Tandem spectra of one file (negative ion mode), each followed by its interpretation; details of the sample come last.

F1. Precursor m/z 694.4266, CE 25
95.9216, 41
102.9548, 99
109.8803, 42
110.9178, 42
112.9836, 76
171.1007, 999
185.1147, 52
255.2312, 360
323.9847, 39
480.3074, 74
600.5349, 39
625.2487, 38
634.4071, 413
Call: Lipid PC 25:1;O (C33H64NO9P, [M+HCOO]-); chains and positions are not fixed. Eluted at 168 s.
Peaks: m/z 171.1007 C9H15O3-; m/z 255.2312 C16H31O2-; m/z 480.3074 C23H47NO7P-

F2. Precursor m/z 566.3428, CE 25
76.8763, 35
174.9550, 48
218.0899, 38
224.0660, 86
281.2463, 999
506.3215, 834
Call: LPC 18:1, C26H52NO7P, [M+HCOO]-; lysophosphatidylcholine by its class-specific fragments. Double-bond position and branching are not determined. Eluted at 153 s.
Peaks: m/z 281.2463 C18H33O2-; m/z 506.3215 C25H49NO7P-

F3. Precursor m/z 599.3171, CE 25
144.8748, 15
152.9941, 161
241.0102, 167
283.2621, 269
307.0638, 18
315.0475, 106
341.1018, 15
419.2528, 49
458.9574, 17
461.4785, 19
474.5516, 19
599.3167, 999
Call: LPI 18:0, C27H53O12P, [M-H]-; lysophosphatidylinositol by its class-specific fragments. The spectrum gives chain length, not branching or attachment site. Eluted at 161 s.
Peaks: m/z 152.9941 C3H6O5P-; m/z 241.0102 C6H10O8P-; m/z 283.2621 C18H35O2-; m/z 419.2528 C21H40O6P-; m/z 599.3167 precursor

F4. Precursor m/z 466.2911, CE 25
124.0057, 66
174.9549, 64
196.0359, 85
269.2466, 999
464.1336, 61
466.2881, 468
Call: Lipid: LPE 17:0 (C22H46NO7P, [M-H]-). Eluted at 160 s.
Peaks: m/z 196.0359 C5H11NO5P-; m/z 269.2466 C17H33O2-; m/z 466.2881 precursor

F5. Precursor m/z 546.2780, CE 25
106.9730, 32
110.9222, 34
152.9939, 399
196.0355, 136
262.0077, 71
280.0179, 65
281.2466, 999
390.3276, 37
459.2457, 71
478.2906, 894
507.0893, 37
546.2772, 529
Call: The ion is C24H46NNaO9P-. Likely class: Glycerophospholipids. Another ion of the same compound would help confirm this. Eluted at 147 s.
Peaks: m/z 262.0077 C6H10NNaO7P-; m/z 280.0179 C6H12NNaO8P-; m/z 281.2466 C18H33O2-; m/z 459.2457 C21H41NaO7P-; m/z 478.2906 C23H45NO7P-; m/z 546.2772 precursor

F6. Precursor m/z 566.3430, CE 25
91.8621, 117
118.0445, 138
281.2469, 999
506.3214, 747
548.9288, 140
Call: Lipid: LPC 18:1 (C26H52NO7P, [M+HCOO]-). The chain is known only by its carbons and double bonds. Eluted at 166 s.
Peaks: m/z 281.2469 C18H33O2-; m/z 506.3214 C25H49NO7P-

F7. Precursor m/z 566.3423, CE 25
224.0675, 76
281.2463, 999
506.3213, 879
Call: Lipid: LPC 18:1 (C26H52NO7P, [M+HCOO]-). Double-bond position and branching are not determined. Eluted at 139 s.
Peaks: m/z 224.0675 C7H15NO5P-; m/z 281.2463 C18H33O2-; m/z 506.3213 C25H49NO7P-

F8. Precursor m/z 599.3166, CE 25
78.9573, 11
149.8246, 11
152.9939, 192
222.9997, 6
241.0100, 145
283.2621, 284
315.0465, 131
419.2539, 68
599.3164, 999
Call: lysophosphatidylinositol; LPI 18:0; C27H53O12P; [M-H]-. Branching and the place of the chain on the backbone are not determined. Eluted at 134 s.
Peaks: m/z 152.9939 C3H6O5P-; m/z 241.0100 C6H10O8P-; m/z 283.2621 C18H35O2-; m/z 315.0465 C9H16O10P-; m/z 419.2539 C21H40O6P-; m/z 599.3164 precursor

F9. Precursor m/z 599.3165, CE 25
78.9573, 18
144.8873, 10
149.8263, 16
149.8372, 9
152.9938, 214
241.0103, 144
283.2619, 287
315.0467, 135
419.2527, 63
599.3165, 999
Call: Fragments are those of a lysophosphatidylinositol. Mass fits LPI 18:0, C27H53O12P, as [M-H]-. The spectrum gives chain length, not branching or attachment site. Eluted at 154 s.
Peaks: m/z 152.9938 C3H6O5P-; m/z 241.0103 C6H10O8P-; m/z 283.2619 C18H35O2-; m/z 315.0467 C9H16O10P-; m/z 419.2527 C21H40O6P-; m/z 599.3165 precursor

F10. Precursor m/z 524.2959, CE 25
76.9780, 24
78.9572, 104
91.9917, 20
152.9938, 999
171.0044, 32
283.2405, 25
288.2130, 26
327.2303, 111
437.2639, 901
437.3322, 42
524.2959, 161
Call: The ion is C24H47NO9P-. Likely class: Glycerophospholipids. Eluted at 153 s.
Peaks: m/z 152.9938 C3H6O5P-; m/z 327.2303 C22H31O2-; m/z 437.2639 C21H42O7P-; m/z 524.2959 precursor

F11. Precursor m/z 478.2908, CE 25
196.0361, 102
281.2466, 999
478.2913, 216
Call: Lipid: LPE 18:1 (C23H46NO7P, [M-H]-). Double-bond position and branching are not determined. Eluted at 155 s.
Peaks: m/z 196.0361 C5H11NO5P-; m/z 281.2466 C18H33O2-; m/z 478.2913 precursor

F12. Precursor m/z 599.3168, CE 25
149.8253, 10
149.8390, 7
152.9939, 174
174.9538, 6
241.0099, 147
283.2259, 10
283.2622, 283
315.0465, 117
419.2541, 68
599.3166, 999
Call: lysophosphatidylinositol; LPI 18:0; C27H53O12P; [M-H]-. Eluted at 147 s.
Peaks: m/z 152.9939 C3H6O5P-; m/z 241.0099 C6H10O8P-; m/z 283.2622 C18H35O2-; m/z 315.0465 C9H16O10P-; m/z 419.2541 C21H40O6P-; m/z 599.3166 precursor

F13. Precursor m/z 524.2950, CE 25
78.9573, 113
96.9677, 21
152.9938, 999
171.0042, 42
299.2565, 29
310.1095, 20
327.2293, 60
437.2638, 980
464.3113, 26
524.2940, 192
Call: Lipid LPS 18:0 (C24H48NO9P, [M-H]-), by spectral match. Eluted at 139 s.
Peaks: m/z 152.9938 C3H6O5P-; m/z 171.0042 C3H8O6P-; m/z 524.2940 precursor

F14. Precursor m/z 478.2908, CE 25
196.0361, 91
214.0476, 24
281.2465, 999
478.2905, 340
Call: Level 3: LPE 18:1 | C23H46NO7P | [M-H]-. Double-bond position and branching are not determined. Eluted at 149 s.
Peaks: m/z 196.0361 C5H11NO5P-; m/z 281.2465 C18H33O2-; m/z 478.2905 precursor

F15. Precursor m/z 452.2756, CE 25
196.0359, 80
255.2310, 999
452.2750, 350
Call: Lipid: LPE 16:0 (C21H44NO7P, [M-H]-). Eluted at 150 s.
Peaks: m/z 196.0359 C5H11NO5P-; m/z 255.2310 C16H31O2-; m/z 452.2750 precursor

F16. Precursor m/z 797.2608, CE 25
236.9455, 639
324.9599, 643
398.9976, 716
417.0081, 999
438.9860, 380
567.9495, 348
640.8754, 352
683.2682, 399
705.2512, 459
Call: No confident match or formula. Eluted at 137 s.

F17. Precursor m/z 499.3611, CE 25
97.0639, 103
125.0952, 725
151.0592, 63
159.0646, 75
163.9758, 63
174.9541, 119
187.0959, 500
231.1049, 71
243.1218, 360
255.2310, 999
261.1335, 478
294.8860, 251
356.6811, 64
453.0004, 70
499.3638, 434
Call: The ion is C28H51O7-. Likely class: Glycerolipids. Eluted at 156 s.
Peaks: m/z 151.0592 C5H11O5-; m/z 159.0646 C7H11O4-; m/z 187.0959 C9H15O4-; m/z 243.1218 C12H19O5-; m/z 255.2310 C16H31O2-; m/z 499.3638 precursor

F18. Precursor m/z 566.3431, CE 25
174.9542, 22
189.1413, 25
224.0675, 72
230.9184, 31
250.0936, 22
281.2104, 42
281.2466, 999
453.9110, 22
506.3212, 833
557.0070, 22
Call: [M+HCOO]- of LPC 18:1, C26H52NO7P (rule-based lipid annotation). Eluted at 146 s.
Peaks: m/z 224.0675 C7H15NO5P-; m/z 281.2104 C17H29O3-; m/z 281.2466 C18H33O2-; m/z 506.3212 C25H49NO7P-

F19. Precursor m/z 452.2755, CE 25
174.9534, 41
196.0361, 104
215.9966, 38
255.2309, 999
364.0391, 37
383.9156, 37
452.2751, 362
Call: Fragments are those of a lysophosphatidylethanolamine. Mass fits LPE 16:0, C21H44NO7P, as [M-H]-. The spectrum gives chain length, not branching or attachment site. Eluted at 157 s.
Peaks: m/z 196.0361 C5H11NO5P-; m/z 255.2309 C16H31O2-; m/z 452.2751 precursor

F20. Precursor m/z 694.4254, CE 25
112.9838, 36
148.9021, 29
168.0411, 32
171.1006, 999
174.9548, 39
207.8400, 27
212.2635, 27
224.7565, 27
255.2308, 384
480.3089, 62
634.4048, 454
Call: Lipid PC 25:1;O (C33H64NO9P, [M+HCOO]-); chains and positions are not fixed. Eluted at 153 s.
Peaks: m/z 171.1006 C9H15O3-; m/z 255.2308 C16H31O2-; m/z 634.4048 C32H61NO9P-

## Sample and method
Source: Mus musculus
Mass spectrometer: Thermo Q Exactive Plus Orbitrap
Study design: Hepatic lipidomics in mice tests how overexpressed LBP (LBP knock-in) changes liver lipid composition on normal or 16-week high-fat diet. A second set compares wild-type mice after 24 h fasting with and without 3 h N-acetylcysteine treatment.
Sample metadata: time: 16 weeks; treatment: high-fat diet; method: negative mode, reversed phase C18; material: liver; genotype: wild type
Project: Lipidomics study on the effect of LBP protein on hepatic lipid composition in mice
